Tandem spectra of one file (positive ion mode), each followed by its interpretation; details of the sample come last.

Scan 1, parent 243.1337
strong (>30%): 120.0798 [C8H10N+] 154.0733 [C7H10N2O2+•]
medium (5-30%): 132.1020 [C6H14NO2+] 137.0698 [C7H9N2O+] 153.0656 [C7H9N2O2+] 160.1116 172.1113 197.1280 [C10H17N2O2+] 217.1328
weak (<5%): 187.1228
Identity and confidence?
Ion C11H19N2O4+, likely [M+H]+ of C11H18N2O4; structure open. Observed at 5.0 min.
Candidates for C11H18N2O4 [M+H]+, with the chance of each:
CC(C)CC1NC(=O)C(CCC(=O)O)NC1=O (13%)
CC(CC1NC(=O)C(C(C)C)NC1=O)C(=O)O (in silico) (5%)
Pyroglutamylleucine, CC(C)CC(NC(=O)C1CCC(=O)N1)C(=O)O (4%)
other (78%)

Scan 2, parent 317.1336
strong (>30%): 102.0551 [C4H8NO2+] 130.0497 [C5H8NO3+] 142.0851 [C7H12NO2+] 148.0592 [C5H10NO4+]
medium (5-30%): 143.0881 146.0587 [C9H8NO+] 149.0599 156.0790 159.0927 174.0520
Annotation?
Ion C13H21N2O7+, likely [M+H]+ of C13H20N2O7; structure open. Class: Carboxylic acids and derivatives. Observed at 5.3 min.

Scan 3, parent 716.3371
strong (>30%): 229.1538 [C11H21N2O3+] 230.1140
medium (5-30%): 212.1028 230.1542 244.1291 275.0857 346.1248 385.2165 440.2475 534.2189
Annotation?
C38H44F2N7O5+ fits the precursor and fragments; [M+H]+ of C38H43F2N7O5. Structure not assigned. Observed at 6.0 min.

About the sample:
MS platform: maXis
Preparation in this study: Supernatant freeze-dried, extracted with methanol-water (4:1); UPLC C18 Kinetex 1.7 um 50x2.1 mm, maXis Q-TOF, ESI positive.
Sample: extract: methanol-water (4:1); time: day 6; medium: BHI broth, anaerobic; run type: medium control
Title: C.acnes and S.aureus BHI coculture
MassIVE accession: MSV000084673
